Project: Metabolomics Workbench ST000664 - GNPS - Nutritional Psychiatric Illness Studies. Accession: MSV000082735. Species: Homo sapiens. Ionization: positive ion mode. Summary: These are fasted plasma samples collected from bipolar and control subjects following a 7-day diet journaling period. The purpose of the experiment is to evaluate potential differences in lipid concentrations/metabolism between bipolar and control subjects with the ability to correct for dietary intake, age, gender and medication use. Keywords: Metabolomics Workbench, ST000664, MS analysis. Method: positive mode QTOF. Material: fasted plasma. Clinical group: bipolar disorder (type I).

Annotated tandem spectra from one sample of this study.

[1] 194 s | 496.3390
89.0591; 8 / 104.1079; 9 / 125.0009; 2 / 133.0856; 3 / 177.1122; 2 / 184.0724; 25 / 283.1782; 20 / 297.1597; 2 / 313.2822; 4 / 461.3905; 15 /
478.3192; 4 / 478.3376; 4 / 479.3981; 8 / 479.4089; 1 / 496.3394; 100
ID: lysophosphatidylcholine; LPC 16:0; C24H50NO7P; [M+H]+.
Fragment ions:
104.1079 C5H14NO+
125.0009 C2H6O4P+
184.0724 C9H12O4+•
496.3394 C24H51NO7P+ precursor

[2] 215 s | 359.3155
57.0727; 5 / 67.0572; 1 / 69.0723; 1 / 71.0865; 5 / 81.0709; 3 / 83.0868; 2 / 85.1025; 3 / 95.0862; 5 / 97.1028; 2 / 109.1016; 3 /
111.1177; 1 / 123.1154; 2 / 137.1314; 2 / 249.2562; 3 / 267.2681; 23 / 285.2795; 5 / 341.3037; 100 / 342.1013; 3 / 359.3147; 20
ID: C21H42O4, [M+H]+: MG 18:0 or an isomer (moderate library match). Branching and the place of the chain on the backbone are not determined. (monoacylglycerol).
Fragment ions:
71.0865 C5H11+
81.0709 C6H9+
95.0862 C7H11+
109.1016 C8H13+
111.1177 C8H15+
267.2681 C18H35O+ loss of C3H8O3
285.2795 C18H37O2+ loss of C3H6O2
341.3037 C21H41O3+ loss of H2O
359.3147 C21H43O4+ precursor

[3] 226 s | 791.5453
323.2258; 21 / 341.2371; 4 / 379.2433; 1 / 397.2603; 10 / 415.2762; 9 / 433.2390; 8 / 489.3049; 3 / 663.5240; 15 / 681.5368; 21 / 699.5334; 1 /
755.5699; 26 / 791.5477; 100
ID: Unassigned.

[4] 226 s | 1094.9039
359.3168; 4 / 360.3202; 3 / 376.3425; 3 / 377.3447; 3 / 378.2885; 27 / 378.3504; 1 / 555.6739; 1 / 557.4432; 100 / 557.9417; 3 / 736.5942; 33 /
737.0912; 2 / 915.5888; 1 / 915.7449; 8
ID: Unassigned.

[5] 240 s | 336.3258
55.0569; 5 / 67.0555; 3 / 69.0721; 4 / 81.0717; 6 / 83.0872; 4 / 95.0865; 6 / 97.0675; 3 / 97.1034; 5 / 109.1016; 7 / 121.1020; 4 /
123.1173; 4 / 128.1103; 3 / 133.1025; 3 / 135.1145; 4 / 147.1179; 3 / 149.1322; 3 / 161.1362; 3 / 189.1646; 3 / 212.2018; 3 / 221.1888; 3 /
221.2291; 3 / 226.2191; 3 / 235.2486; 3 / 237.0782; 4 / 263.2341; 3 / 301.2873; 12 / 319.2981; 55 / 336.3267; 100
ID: Ion formula C22H42NO+; adduct and structure open. Confidence 0.94.
Fragment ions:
95.0865 C7H11+
109.1016 C8H13+
121.1020 C9H13+
123.1173 C9H15+
147.1179 C11H15+
149.1322 C11H17+
212.2018 C13H26NO+
319.2981 C22H39O+ loss of NH3
336.3267 C22H42NO+ precursor

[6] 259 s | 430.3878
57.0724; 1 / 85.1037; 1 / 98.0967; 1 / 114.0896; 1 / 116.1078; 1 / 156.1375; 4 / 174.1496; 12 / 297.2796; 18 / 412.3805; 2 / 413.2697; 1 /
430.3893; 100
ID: Ion C25H52NO4+, likely [M+H]+ of C25H51NO4; structure open. Class: Fatty Acyls. Confidence 0.98.
Fragment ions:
98.0967 C6H12N+
174.1496 C9H20NO2+
297.2796 C19H37O2+
412.3805 C25H50NO3+ loss of H2O
430.3893 C25H52NO4+ precursor
Possible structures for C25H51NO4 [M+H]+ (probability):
CCCCCCCCCCCCCCCC(=O)OC(C)CN(CC(C)O)CC(C)O (in silico), p=0.17
something else, p=0.83

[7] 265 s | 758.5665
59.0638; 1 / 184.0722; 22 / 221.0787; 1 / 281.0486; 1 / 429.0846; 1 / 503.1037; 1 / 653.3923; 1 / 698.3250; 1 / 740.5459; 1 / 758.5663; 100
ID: Fragments are those of a phosphatidylcholine. Mass fits PC 34:2, C42H80NO8P, as [M+H]+. Only the total of carbons and double bonds is known.
Fragment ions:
184.0722 C9H12O4+•
758.5663 C42H81NO8P+ precursor

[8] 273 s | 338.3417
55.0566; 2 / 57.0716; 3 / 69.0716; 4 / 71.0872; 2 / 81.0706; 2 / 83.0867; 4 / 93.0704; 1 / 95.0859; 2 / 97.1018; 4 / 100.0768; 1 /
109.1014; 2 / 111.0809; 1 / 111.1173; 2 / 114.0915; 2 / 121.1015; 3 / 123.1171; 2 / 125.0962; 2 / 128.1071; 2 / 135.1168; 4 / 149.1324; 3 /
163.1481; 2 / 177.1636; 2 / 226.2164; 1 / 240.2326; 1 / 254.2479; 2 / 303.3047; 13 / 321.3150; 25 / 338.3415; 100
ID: Ion formula C22H44NO+; adduct and structure open. Class: Fatty Acyls. Confidence 1.00.
Fragment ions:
81.0706 C6H9+
93.0704 C7H9+
95.0859 C7H11+
97.1018 C7H13+
100.0768 C5H10NO+
109.1014 C8H13+
111.0809 C7H11O+
111.1173 C8H15+
114.0915 C6H12NO+
121.1015 C9H13+
123.1171 C9H15+
125.0962 C8H13O+
128.1071 C7H14NO+
135.1168 C10H15+
149.1324 C11H17+
163.1481 C12H19+
177.1636 C13H21+
226.2164 C14H28NO+
240.2326 C15H30NO+ loss of C7H14
254.2479 C16H32NO+ loss of C6H12
303.3047 C22H39+ loss of H2O + NH3
321.3150 C22H41O+ loss of NH3
338.3415 C22H44NO+ precursor

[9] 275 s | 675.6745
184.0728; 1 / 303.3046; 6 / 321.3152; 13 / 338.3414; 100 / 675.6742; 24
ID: Ion formula C44H87N2O2+; adduct and structure open. Class: Fatty Acyls. Confidence 0.98.
Fragment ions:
303.3046 C22H39+
321.3152 C22H41O+
338.3414 C22H44NO+
675.6742 C44H87N2O2+ precursor

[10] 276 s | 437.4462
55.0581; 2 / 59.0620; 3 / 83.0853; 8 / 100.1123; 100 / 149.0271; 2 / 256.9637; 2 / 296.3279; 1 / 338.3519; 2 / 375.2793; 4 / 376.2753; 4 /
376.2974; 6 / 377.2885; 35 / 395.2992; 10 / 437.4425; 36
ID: Ion C28H57N2O+, likely [M+H]+ of C28H56N2O; structure open. Confidence 0.95.
Fragment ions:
83.0853 C6H11+
100.1123 C6H14N+
437.4425 C28H57N2O+ precursor

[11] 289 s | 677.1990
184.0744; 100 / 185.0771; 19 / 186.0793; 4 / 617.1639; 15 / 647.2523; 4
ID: Not annotated.

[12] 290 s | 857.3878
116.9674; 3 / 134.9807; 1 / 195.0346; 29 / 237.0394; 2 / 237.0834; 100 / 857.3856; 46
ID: No annotation.

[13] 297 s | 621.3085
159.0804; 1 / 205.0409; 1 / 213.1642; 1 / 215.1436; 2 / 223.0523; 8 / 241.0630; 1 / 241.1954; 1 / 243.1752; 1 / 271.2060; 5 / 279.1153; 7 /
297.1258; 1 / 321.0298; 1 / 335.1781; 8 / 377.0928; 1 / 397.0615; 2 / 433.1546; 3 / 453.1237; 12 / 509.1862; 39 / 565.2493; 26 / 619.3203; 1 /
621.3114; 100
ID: Ion C33H51O7P2+, likely [M+H]+ of C33H50O7P2; structure open. Class: Benzene and substituted derivatives. Confidence 0.94.
Fragment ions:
215.1436 C15H19O+
223.0523 C11H12O3P+
271.2060 C19H27O+
279.1153 C15H20O3P+
397.0615 C17H19O7P2+
433.1546 C19H31O7P2+
453.1237 C21H27O7P2+
509.1862 C25H35O7P2+
565.2493 C29H43O7P2+ loss of C4H8
621.3114 C33H51O7P2+ precursor
Possible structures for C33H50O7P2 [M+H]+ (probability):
CC(C)(C)c1ccc(OP2OCC3(CO2)COP(=O)(Oc2ccc(C(C)(C)C)cc2C(C)(C)C)OC3)c(C(C)(C)C)c1, p=0.30
CC(C)(C)c1ccc(OP2(=O)OCC3(CO2)COP(=O)(c2ccc(C(C)(C)C)cc2C(C)(C)C)OC3)c(C(C)(C)C)c1 (in silico), p=0.04
something else, p=0.66

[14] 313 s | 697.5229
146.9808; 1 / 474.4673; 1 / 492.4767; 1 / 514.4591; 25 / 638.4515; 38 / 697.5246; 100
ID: [M+Na]+ of SM 32:1;O2, C37H75N2O6P. Confidence 0.97.
Fragment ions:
514.4591 C32H61NNaO2+
638.4515 C34H66NNaO6P+ loss of C3H9N
697.5246 C37H75N2NaO6P+ precursor

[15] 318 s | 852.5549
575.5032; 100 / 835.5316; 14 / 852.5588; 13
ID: Ion C43H83NO13P+, likely [M+NH4]+ of C43H79O13P; structure open. Class: Glycerophospholipids. Confidence 0.97.
Fragment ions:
575.5032 C37H67O4+
835.5316 C43H80O13P+ loss of NH3
852.5588 C43H83NO13P+ precursor

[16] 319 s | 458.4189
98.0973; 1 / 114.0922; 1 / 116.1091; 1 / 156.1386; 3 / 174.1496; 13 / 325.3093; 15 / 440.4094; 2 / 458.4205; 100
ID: Ion C27H56NO4+, likely [M+H]+ of C27H55NO4; structure open. Class: Fatty Acyls. Confidence 0.94.
Fragment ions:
98.0973 C6H12N+
156.1386 C9H18NO+
174.1496 C9H20NO2+
325.3093 C21H41O2+
440.4094 C27H54NO3+ loss of H2O
458.4205 C27H56NO4+ precursor
Possible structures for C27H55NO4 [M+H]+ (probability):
CCCCCCCCCCCCCCCCCC(=O)OC(C)CN(CC(C)O)CC(C)O (in silico), p=0.10
something else, p=0.90

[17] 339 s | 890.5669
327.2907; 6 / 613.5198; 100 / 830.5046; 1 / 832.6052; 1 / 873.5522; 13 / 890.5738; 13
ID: Ion C46H85NO13P+, likely [M+NH4]+ of C46H81O13P; structure open. Class: Glycerophospholipids. Confidence 0.99.
Fragment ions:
327.2907 C20H39O3+
613.5198 C40H69O4+
873.5522 C46H82O13P+ loss of NH3
890.5738 C46H85NO13P+ precursor

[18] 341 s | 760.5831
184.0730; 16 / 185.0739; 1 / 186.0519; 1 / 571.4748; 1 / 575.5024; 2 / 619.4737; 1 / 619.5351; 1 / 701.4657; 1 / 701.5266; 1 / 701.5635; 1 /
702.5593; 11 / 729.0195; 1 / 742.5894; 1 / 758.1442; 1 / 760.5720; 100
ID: Level 3: PC 34:1 | C42H82NO8P | [M+H]+. Sum composition; the individual chains are not resolved.
Fragment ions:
184.0730 C5H15NO4P+
186.0519 C4H13NO5P+
575.5024 C37H67O4+
619.4737 C34H68O7P+

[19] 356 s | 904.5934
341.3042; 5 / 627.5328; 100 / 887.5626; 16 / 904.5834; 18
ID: Ion C47H87NO13P+, likely [M+NH4]+ of C47H83O13P; structure open. Class: Glycerophospholipids. Confidence 0.99.
Fragment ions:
341.3042 C21H41O3+
627.5328 C41H71O4+
887.5626 C47H84O13P+ loss of NH3
904.5834 C47H87NO13P+ precursor

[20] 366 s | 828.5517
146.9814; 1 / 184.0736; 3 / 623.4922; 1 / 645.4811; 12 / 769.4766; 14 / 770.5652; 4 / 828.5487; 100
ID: Ion C46H80NNaO8P+, likely [M+Na]+ of C46H80NO8P; structure open. Class: Glycerophospholipids. Confidence 0.92.
Fragment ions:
769.4766 C43H71NaO8P+ loss of C3H9N
828.5487 C46H80NNaO8P+ precursor

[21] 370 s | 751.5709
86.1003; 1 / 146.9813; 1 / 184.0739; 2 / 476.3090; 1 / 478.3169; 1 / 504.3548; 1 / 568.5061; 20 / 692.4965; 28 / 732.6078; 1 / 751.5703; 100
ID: [M+Na]+ of SM 36:2;O2, C41H81N2O6P. Confidence 0.97.
Fragment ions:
568.5061 C36H67NNaO2+
692.4965 C38H72NNaO6P+ loss of C3H9N
751.5703 C41H81N2NaO6P+ precursor

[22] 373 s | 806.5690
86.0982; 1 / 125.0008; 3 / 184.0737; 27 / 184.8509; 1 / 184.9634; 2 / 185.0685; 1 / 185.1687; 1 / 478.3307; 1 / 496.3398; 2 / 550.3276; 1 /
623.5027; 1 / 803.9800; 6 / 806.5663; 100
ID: Lipid: PC 38:6 (C46H80NO8P, [M+H]+). Only the total of carbons and double bonds is known.
Fragment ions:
125.0008 C2H6O4P+
184.0737 C5H15NO4P+
806.5663 C46H81NO8P+ precursor
